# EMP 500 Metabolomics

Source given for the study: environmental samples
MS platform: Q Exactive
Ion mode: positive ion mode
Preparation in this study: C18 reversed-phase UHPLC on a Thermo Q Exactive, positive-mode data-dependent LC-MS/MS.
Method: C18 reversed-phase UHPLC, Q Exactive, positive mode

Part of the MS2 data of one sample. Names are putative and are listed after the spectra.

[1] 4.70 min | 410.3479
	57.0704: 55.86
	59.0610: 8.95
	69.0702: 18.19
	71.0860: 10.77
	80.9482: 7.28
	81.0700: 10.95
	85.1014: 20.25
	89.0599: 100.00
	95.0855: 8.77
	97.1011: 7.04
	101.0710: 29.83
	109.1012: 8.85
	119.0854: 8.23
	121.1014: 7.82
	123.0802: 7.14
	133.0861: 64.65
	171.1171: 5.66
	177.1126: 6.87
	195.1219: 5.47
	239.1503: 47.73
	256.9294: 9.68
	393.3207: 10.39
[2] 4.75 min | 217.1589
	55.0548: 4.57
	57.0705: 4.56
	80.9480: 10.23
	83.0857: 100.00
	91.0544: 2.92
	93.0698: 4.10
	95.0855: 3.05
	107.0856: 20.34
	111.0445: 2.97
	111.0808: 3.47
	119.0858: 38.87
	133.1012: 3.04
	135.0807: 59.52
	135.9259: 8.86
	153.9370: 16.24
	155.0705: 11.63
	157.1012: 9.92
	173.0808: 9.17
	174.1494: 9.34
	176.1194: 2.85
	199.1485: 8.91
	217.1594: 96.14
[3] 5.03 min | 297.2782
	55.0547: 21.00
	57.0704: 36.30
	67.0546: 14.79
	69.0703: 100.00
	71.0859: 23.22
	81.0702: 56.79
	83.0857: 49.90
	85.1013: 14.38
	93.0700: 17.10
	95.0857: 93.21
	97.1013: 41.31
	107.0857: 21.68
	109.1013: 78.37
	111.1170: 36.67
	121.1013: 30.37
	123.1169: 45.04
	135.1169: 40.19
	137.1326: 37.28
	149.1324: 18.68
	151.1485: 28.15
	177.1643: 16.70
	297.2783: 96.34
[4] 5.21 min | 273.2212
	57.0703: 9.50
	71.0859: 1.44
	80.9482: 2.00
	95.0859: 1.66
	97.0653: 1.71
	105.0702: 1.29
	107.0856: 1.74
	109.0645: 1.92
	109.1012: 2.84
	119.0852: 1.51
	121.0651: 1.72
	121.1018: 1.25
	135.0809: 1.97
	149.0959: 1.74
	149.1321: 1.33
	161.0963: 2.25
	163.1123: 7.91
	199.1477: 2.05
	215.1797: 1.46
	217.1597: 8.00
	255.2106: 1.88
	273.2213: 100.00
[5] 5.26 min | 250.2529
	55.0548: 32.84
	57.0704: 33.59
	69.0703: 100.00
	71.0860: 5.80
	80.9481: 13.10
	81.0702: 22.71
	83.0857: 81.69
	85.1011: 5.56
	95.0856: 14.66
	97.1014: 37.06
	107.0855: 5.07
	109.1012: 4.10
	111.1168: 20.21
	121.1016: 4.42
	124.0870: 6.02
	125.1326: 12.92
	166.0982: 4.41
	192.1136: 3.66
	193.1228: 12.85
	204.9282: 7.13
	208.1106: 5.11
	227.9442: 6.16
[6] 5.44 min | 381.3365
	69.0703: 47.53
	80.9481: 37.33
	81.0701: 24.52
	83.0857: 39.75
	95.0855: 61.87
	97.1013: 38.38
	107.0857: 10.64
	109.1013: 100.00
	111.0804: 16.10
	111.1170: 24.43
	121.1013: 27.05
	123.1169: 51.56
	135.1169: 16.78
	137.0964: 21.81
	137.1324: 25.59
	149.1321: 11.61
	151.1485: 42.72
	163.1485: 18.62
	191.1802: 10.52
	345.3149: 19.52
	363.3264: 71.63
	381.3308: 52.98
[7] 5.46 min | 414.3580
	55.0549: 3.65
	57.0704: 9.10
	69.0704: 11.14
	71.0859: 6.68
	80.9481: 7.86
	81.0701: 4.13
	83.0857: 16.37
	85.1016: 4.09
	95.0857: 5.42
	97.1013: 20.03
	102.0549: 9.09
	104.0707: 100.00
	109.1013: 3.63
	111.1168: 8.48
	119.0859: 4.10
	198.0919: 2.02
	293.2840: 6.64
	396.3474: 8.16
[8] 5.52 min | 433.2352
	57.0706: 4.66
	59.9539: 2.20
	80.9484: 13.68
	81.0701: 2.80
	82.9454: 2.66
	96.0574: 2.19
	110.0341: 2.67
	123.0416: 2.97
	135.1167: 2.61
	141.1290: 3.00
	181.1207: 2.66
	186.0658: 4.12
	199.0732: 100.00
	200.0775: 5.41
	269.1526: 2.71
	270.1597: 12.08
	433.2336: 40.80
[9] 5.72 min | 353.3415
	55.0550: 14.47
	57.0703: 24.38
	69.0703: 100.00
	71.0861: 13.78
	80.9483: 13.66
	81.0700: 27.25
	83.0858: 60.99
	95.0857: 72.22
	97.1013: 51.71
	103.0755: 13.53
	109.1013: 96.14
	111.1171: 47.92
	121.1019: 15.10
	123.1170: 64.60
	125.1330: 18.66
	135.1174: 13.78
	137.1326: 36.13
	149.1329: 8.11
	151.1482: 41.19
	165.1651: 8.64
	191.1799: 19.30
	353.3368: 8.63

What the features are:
1 (410.3479): Likely formula C21H44O6 ([M+NH4]+, ion C21H48NO6+). Likely class: Organooxygen compounds.
Chance of each structure for C21H44O6 [M+NH4]+: 2-[2-[2-[2-(2-undecoxyethoxy)ethoxy]ethoxy]ethoxy]ethanol, CCCCCCCCCCCOCCOCCOCCOCCOCCO 0.22; CCCCCCCCCC(C)OCCOCCOCCOCCOCCO 0.13; none of these 0.65
2 (217.1589): Likely formula C15H20O ([M+H]+, ion C15H21O+).
3 (297.2782): The ion is C19H37O2+.
4 (273.2212): Likely formula C19H28O ([M+H]+, ion C19H29O+).
5 (250.2529): The ion is C17H32N+. May be an in-source fragment.
6 (381.3365): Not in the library, but it fragments like FA 22:1 offset by +42.0106 = +C2H2O. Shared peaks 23, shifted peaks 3. That gives C24H44O3 ([M+H]+). Treat the relationship as a lead only.
7 (414.3580): The ion is C24H48NO4+. Likely class: Carboxylic acids and derivatives.
8 (433.2352): Likely formula C26H34O4 ([M+Na]+, ion C26H34NaO4+). This ion alone may not settle the call.
9 (353.3415): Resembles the [M+H]+ spectrum of FA 22:1 (m/z 339.3258); the precursor differs by +CH2. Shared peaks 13, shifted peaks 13. Likely C23H44O2, observed as [M+H]+. Reads as one more CH2 (methylated form or homolog). The link is tentative.
